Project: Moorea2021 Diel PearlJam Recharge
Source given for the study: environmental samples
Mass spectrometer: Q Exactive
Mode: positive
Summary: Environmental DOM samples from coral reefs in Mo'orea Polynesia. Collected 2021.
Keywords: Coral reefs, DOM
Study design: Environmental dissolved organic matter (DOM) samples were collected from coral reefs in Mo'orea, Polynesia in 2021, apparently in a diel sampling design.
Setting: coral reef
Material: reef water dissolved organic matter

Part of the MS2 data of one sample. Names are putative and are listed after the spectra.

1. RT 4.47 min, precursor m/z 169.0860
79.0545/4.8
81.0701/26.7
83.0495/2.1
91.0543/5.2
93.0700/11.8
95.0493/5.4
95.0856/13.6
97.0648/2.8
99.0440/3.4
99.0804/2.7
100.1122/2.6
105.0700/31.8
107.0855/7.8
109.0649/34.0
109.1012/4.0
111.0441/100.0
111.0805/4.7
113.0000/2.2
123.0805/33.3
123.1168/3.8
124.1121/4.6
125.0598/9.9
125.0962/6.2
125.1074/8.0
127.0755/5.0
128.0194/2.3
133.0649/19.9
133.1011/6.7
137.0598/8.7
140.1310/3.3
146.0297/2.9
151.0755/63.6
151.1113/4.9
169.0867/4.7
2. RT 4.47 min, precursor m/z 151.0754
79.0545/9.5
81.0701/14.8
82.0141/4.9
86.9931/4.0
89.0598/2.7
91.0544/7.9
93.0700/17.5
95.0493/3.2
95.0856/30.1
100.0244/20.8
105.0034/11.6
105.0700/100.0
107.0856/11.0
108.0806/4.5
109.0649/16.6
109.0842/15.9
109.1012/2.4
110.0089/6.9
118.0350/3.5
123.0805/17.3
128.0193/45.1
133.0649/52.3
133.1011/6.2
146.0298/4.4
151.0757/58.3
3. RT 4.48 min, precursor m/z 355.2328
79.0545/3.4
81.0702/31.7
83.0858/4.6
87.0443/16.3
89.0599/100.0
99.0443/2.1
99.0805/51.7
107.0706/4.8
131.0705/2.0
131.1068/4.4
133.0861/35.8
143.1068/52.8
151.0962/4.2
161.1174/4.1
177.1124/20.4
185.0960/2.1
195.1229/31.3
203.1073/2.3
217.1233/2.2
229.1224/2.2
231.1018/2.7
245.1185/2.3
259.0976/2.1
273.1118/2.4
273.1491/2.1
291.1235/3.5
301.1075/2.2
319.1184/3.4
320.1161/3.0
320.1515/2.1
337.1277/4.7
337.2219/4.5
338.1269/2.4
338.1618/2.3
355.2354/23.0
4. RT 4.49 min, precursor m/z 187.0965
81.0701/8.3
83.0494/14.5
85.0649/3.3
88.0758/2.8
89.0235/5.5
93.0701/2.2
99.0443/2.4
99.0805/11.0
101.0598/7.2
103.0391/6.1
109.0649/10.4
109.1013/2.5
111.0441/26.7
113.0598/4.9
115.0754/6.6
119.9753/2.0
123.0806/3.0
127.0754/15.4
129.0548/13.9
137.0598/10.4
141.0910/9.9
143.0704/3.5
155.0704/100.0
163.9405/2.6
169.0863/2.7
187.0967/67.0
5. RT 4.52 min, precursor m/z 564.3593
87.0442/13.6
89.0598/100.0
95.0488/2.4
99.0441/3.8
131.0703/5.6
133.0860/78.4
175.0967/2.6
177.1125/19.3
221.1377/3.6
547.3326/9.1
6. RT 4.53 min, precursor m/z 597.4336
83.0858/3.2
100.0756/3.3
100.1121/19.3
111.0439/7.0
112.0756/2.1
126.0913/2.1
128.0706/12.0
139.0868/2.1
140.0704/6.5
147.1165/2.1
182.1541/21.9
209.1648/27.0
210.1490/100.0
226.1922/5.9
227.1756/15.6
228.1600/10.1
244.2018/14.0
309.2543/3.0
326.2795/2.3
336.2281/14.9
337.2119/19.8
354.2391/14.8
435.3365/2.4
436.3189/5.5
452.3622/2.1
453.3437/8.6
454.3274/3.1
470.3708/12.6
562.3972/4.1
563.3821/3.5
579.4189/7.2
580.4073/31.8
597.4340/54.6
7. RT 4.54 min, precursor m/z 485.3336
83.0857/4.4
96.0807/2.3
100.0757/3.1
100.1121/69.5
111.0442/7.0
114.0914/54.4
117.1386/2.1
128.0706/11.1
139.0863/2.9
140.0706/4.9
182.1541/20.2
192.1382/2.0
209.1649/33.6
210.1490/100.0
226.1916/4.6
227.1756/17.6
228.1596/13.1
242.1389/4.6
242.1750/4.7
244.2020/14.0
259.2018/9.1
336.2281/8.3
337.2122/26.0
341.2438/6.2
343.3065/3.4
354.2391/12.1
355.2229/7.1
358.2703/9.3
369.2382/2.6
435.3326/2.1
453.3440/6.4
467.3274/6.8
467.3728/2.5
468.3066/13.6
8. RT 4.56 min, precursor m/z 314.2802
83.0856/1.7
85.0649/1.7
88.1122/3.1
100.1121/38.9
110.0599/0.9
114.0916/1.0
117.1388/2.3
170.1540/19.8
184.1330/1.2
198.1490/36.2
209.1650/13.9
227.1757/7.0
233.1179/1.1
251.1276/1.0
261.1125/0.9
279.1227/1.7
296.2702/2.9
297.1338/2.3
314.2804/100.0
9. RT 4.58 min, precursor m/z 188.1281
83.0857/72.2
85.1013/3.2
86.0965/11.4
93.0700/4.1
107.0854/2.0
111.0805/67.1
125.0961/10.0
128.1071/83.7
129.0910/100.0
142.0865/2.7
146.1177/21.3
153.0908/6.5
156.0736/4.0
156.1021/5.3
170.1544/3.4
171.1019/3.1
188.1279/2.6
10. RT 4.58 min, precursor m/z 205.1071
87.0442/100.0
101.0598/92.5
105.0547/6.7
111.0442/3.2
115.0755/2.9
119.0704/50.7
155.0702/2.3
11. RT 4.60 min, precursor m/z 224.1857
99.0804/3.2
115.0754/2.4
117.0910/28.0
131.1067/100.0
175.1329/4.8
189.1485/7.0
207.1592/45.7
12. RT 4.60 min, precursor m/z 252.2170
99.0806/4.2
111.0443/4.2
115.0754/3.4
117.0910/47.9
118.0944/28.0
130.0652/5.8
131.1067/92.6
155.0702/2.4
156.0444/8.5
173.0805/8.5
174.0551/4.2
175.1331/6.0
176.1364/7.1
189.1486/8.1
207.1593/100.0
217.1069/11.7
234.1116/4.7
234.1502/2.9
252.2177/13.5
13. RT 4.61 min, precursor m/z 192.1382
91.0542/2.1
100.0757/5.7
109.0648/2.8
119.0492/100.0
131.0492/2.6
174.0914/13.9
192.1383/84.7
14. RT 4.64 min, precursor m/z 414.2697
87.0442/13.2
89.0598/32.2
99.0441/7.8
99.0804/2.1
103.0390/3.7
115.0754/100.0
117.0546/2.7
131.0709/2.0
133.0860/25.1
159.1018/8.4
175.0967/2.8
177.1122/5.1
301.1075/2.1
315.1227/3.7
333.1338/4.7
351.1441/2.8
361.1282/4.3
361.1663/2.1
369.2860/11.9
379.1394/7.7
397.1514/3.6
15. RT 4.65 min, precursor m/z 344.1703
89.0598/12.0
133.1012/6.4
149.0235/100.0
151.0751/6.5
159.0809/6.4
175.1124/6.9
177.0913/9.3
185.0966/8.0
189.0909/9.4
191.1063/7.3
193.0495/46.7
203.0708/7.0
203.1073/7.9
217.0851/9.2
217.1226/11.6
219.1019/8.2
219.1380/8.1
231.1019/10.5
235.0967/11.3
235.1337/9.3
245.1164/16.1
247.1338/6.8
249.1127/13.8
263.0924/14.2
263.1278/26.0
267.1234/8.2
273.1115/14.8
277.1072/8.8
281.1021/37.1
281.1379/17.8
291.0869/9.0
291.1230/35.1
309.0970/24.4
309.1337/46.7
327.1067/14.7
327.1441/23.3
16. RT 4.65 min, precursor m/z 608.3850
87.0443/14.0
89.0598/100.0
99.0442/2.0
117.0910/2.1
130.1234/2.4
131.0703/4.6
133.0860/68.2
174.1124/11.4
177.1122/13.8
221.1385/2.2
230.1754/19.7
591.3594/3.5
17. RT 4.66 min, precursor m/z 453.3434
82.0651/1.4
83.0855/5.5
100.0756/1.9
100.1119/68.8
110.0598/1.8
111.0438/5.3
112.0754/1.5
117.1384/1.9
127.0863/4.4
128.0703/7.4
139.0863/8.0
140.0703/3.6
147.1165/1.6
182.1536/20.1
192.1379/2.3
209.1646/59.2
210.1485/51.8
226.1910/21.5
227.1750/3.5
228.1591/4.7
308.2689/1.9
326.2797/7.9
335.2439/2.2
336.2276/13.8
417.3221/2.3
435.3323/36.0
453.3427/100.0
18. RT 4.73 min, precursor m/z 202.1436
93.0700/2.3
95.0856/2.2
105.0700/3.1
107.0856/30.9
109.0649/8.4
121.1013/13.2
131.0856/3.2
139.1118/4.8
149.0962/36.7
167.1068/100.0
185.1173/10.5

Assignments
1 (169.0860): The ion is C9H13O3+. May be an in-source fragment.
Assigned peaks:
- 79.0545 C6H7+ (loss of C3H6O3)
- 81.0701 C6H9+ (loss of C3H4O3)
- 91.0543 C7H7+ (loss of C2H6O3)
- 93.0700 C7H9+ (loss of C2H4O3)
- 95.0493 C6H7O+ (loss of C3H6O2)
- 95.0856 C7H11+ (loss of C2H2O3)
- 105.0700 C8H9+ (loss of CH2O2 + H2O)
- 107.0855 C8H11+ (loss of CH2O3)
- 109.0649 C7H9O+ (loss of C2H4O2)
- 111.0441 C6H7O2+ (loss of C3H6O)
- 111.0805 C7H11O+ (loss of C2H2O2)
- 123.0805 C8H11O+ (loss of CH2O2)
- 125.0598 C7H9O2+ (loss of C2H4O)
- 125.0962 C8H13O+ (loss of CO2)
- 127.0755 C7H11O2+ (loss of C2H2O)
- 133.0649 C9H9O+ (loss of 2 H2O)
- 137.0598 C8H9O2+ (loss of CH4O)
- 151.0755 C9H11O2+ (loss of H2O)
- 169.0867 C9H13O3+ (precursor)
2 (151.0754): The ion is C9H11O2+.
Assigned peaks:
- 79.0545 C6H7+ (loss of C3H4O2)
- 81.0701 C6H9+ (loss of C3H2O2)
- 91.0544 C7H7+ (loss of C2H4O2)
- 93.0700 C7H9+ (loss of C2H2O2)
- 95.0856 C7H11+ (loss of C2O2)
- 105.0700 C8H9+ (loss of CH2O2)
- 107.0856 C8H11+ (loss of CO2)
- 109.0649 C7H9O+ (loss of C2H2O)
- 123.0805 C8H11O+ (loss of CO)
- 133.0649 C9H9O+ (loss of H2O)
- 151.0757 C9H11O2+ (precursor)
3 (355.2328): C16H35O8+; most likely C16H34O8 as [M+H]+. No structure assigned.
Assigned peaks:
- 81.0702 C6H9+
- 83.0858 C6H11+
- 87.0443 C4H7O2+
- 89.0599 C4H9O2+
- 99.0805 C6H11O+
- 107.0706 C4H11O3+
- 131.1068 C7H15O2+
- 133.0861 C6H13O3+
- 143.1068 C8H15O2+
- 151.0962 C6H15O4+
- 161.1174 C8H17O3+
- 177.1124 C8H17O4+
- 195.1229 C8H19O5+
- 337.2219 C16H33O7+ (loss of H2O)
- 355.2354 C16H35O8+ (precursor)
4 (187.0965): The ion is C9H15O4+.
Assigned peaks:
- 81.0701 C6H9+
- 83.0494 C5H7O+
- 89.0235 C3H5O3+ (loss of C6H10O)
- 99.0805 C6H11O+ (loss of C3H4O3)
- 101.0598 C5H9O2+ (loss of C4H6O2)
- 103.0391 C4H7O3+ (loss of C5H8O)
- 109.0649 C7H9O+ (loss of C2H6O3)
- 111.0441 C6H7O2+ (loss of C3H8O2)
- 113.0598 C6H9O2+ (loss of C3H6O2)
- 115.0754 C6H11O2+ (loss of C3H4O2)
- 127.0754 C7H11O2+ (loss of C2H4O2)
- 129.0548 C6H9O3+ (loss of C3H6O)
- 137.0598 C8H9O2+ (loss of CH6O2)
- 141.0910 C8H13O2+ (loss of CH2O2)
- 155.0704 C8H11O3+ (loss of CH4O)
- 187.0967 C9H15O4+ (precursor)
5 (564.3593): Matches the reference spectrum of dodecaethylene glycol. Formula C24H50O13, ion [M+NH4]+, structure OCCOCCOCCOCCOCCOCCOCCOCCOCCOCCOCCOCCO.
Assigned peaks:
- 87.0442 C4H7O2+
- 89.0598 C4H9O2+ (*CCOCCO)
- 131.0703 C6H11O3+
- 133.0860 C6H13O3+ (*CCOCCOCCO)
- 175.0967 C8H15O4+
- 177.1125 C8H17O4+ (*CCOCCOCCOCCO)
- 221.1377 C10H21O5+ (*CCOCCOCCOCCOCCO)
- 547.3326 C24H51O13+ (loss of NH3)
6 (597.4336): C30H57N6O6+; most likely C30H56N6O6 as [M+H]+. No structure assigned. Class: Fatty Acyls.
Ranked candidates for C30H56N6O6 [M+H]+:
- NC(=O)CCCCC(=O)NCCCCCCNC(=O)CCCCC(=O)NCCCCCCNC(=O)CCCCC(N)=O (in silico), p=0.14
- something else, p=0.86
Assigned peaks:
- 100.1121 C6H14N+
- 111.0439 C6H7O2+
- 128.0706 C6H10NO2+
- 140.0704 C7H10NO2+
- 182.1541 C11H20NO+
- 209.1648 C12H21N2O+
- 210.1490 C12H20NO2+
- 226.1922 C12H24N3O+
- 227.1756 C12H23N2O2+
- 228.1600 C12H22NO3+
- 244.2018 C12H26N3O2+
- 336.2281 C18H30N3O3+
- 337.2119 C18H29N2O4+
- 354.2391 C18H32N3O4+
- 453.3437 C24H45N4O4+
- 470.3708 C24H48N5O4+
- 562.3972 C30H52N5O5+ (loss of H2O + NH3)
- 580.4073 C30H54N5O6+ (loss of NH3)
- 597.4340 C30H57N6O6+ (precursor)
7 (485.3336): C24H45N4O6+; most likely C24H44N4O6 as [M+H]+. No structure assigned.
Assigned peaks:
- 83.0857 C6H11+
- 100.1121 C6H14N+
- 111.0442 C6H7O2+
- 114.0914 C6H12NO+
- 128.0706 C6H10NO2+
- 140.0706 C7H10NO2+
- 182.1541 C11H20NO+
- 209.1649 C12H21N2O+
- 210.1490 C12H20NO2+
- 226.1916 C12H24N3O+
- 227.1756 C12H23N2O2+
- 228.1596 C12H22NO3+
- 242.1389 C12H20NO4+
- 242.1750 C13H24NO3+
- 244.2020 C12H26N3O2+
- 259.2018 C13H27N2O3+
- 336.2281 C18H30N3O3+
- 337.2122 C18H29N2O4+
- 341.2438 C18H33N2O4+
- 354.2391 C18H32N3O4+
- 355.2229 C18H31N2O5+
- 358.2703 C18H36N3O4+
- 468.3066 C24H42N3O6+ (loss of NH3)
8 (314.2802): C17H36N3O2+; most likely C17H35N3O2 as [M+H]+. No structure assigned.
Ranked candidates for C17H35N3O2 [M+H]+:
- CCCCCNC(=O)CCCCC(=O)NCCCCCCN (in silico), p=0.20
- something else, p=0.80
Assigned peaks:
- 83.0856 C6H11+
- 85.0649 C5H9O+
- 88.1122 C5H14N+
- 100.1121 C6H14N+
- 117.1388 C6H17N2+
- 170.1540 C10H20NO+
- 198.1490 C11H20NO2+
- 227.1757 C12H23N2O2+ (loss of C5H13N)
- 296.2702 C17H34N3O+ (loss of H2O)
- 314.2804 C17H36N3O2+ (precursor)
9 (188.1281): The ion is C9H18NO3+.
Assigned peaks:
- 83.0857 C6H11+
- 86.0965 C5H12N+
- 93.0700 C7H9+ (loss of C2H9NO3)
- 111.0805 C7H11O+ (loss of C2H7NO2)
- 125.0961 C8H13O+ (loss of CH5NO2)
- 128.1071 C7H14NO+ (loss of C2H4O2)
- 129.0910 C7H13O2+ (loss of C2H5NO)
- 146.1177 C7H16NO2+ (loss of C2H2O)
- 153.0908 C9H13O2+ (loss of H2O + NH3)
- 156.1021 C8H14NO2+ (loss of CH4O)
- 188.1279 C9H18NO3+ (precursor)
10 (205.1071): C9H17O5+; most likely C9H16O5 as [M+H]+. No structure assigned.
Assigned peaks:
- 87.0442 C4H7O2+
- 101.0598 C5H9O2+
- 105.0547 C4H9O3+
- 119.0704 C5H11O3+ (loss of C4H6O2)
11 (224.1857): C10H26NO4+; most likely C10H22O4 as [M+NH4]+. No structure assigned.
Ranked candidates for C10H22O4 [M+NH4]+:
- COCC(C)OCC(C)OCC(C)O, p=0.08
- 3-[3-(3-methoxypropoxy)propoxy]propan-1-ol, COCCCOCCCOCCCO, p=0.07
- 1-[1-(2-methoxypropoxy)propan-2-yloxy]propan-2-ol, COC(C)COCC(C)OCC(C)O, p=0.07
- 1-[2-(2-methoxypropoxy)propoxy]propan-2-ol, COC(C)COC(C)COCC(C)O, p=0.03
- something else, p=0.75
Assigned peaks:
- 117.0910 C6H13O2+
- 131.1067 C7H15O2+ (loss of C3H11NO2)
- 175.1329 C9H19O3+ (loss of CH7NO)
- 189.1485 C10H21O3+ (loss of H2O + NH3)
- 207.1592 C10H23O4+ (loss of NH3)
12 (252.2170): C12H30NO4+; most likely C12H26O4 as [M+NH4]+. No structure assigned.
Assigned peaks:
- 99.0806 C6H11O+
- 117.0910 C6H13O2+
- 131.1067 C7H15O2+
- 175.1331 C9H19O3+ (loss of C3H11NO)
- 189.1486 C10H21O3+ (loss of C2H9NO)
- 207.1593 C10H23O4+ (loss of C2H7N)
- 252.2177 C12H30NO4+ (precursor)
13 (192.1382): The ion is C12H18NO+.
Assigned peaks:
- 100.0757 C5H10NO+ (loss of C7H8)
- 119.0492 C8H7O+ (loss of C4H11N)
- 192.1383 C12H18NO+ (precursor)
14 (414.2697): C18H40NO9+; most likely C18H36O9 as [M+NH4]+. No structure assigned.
Ranked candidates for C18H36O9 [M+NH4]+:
- C=COCCOCCOCCOCCOCCOCCOCCOCCO, p=0.27
- something else, p=0.73
Assigned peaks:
- 87.0442 C4H7O2+
- 89.0598 C4H9O2+
- 99.0441 C5H7O2+
- 115.0754 C6H11O2+
- 133.0860 C6H13O3+
- 159.1018 C8H15O3+
- 177.1122 C8H17O4+
15 (344.1703): C16H26NO7+; most likely C16H22O7 as [M+NH4]+. No structure assigned.
Assigned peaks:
- 89.0598 C4H9O2+
- 133.1012 C10H13+
- 149.0235 C8H5O3+
- 151.0751 C9H11O2+
- 159.0809 C11H11O+
- 175.1124 C12H15O+
- 177.0913 C11H13O2+
- 185.0966 C13H13O+
- 189.0909 C12H13O2+
- 191.1063 C12H15O2+
- 203.1073 C13H15O2+
- 217.0851 C13H13O3+
- 217.1226 C14H17O2+
- 219.1019 C13H15O3+
- 219.1380 C14H19O2+
- 231.1019 C14H15O3+
- 235.0967 C13H15O4+
- 235.1337 C14H19O3+
- 245.1164 C15H17O3+ (loss of CH9NO4)
- 247.1338 C15H19O3+ (loss of CH7NO4)
- 249.1127 C14H17O4+ (loss of C2H9NO3)
- 263.0924 C14H15O5+ (loss of C2H11NO2)
- 263.1278 C15H19O4+ (loss of CH7NO3)
- 267.1234 C14H19O5+ (loss of C2H7NO2)
- 273.1115 C16H17O4+ (loss of H9NO3)
- 277.1072 C15H17O5+ (loss of CH9NO2)
- 281.1021 C14H17O6+ (loss of C2H9NO)
- 281.1379 C15H21O5+ (loss of CH5NO2)
- 291.1230 C16H19O5+ (loss of 2 H2O + NH3)
- 309.1337 C16H21O6+ (loss of H2O + NH3)
- 327.1441 C16H23O7+ (loss of NH3)
16 (608.3850): Formula C26H54O14, ion [M+NH4]+. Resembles HO-PEG13-OH (OCCOCCOCCOCCOCCOCCOCCOCCOCCOCCOCCOCCOCCO) but not peak for peak; possibly an isomer.
Assigned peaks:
- 87.0443 C4H7O2+
- 89.0598 C4H9O2+
- 117.0910 C6H13O2+
- 133.0860 C6H13O3+
- 177.1122 C8H17O4+
- 221.1385 C10H21O5+
17 (453.3434): The ion is C24H45N4O4+.
Assigned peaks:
- 83.0855 C6H11+
- 100.1119 C6H14N+
- 111.0438 C6H7O2+
- 127.0863 C6H11N2O+
- 128.0703 C6H10NO2+
- 139.0863 C7H11N2O+
- 140.0703 C7H10NO2+
- 182.1536 C11H20NO+
- 209.1646 C12H21N2O+
- 210.1485 C12H20NO2+
- 226.1910 C12H24N3O+
- 227.1750 C12H23N2O2+
- 228.1591 C12H22NO3+
- 326.2797 C18H36N3O2+
- 336.2276 C18H30N3O3+
- 435.3323 C24H43N4O3+ (loss of H2O)
- 453.3427 C24H45N4O4+ (precursor)
18 (202.1436): C10H20NO3+; most likely C10H16O3 as [M+NH4]+. No structure assigned.
Ranked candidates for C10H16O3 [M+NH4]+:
- CC(=O)CCCCC1CCC(=O)O1 (in silico), p=0.17
- CC(=O)CCC1CC(=O)OC1(C)C, p=0.03
- 6,6-dimethyl-5-(2-oxopropyl)oxan-2-one, CC(=O)CC1CCC(=O)OC1(C)C, p=0.03
- something else, p=0.77
Assigned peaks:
- 107.0856 C8H11+ (loss of C2H9NO3)
- 109.0649 C7H9O+ (loss of C3H11NO2)
- 121.1013 C9H13+ (loss of CH7NO3)
- 139.1118 C9H15O+ (loss of CH5NO2)
- 149.0962 C10H13O+ (loss of 2 H2O + NH3)
- 167.1068 C10H15O2+ (loss of H2O + NH3)
- 185.1173 C10H17O3+ (loss of NH3)
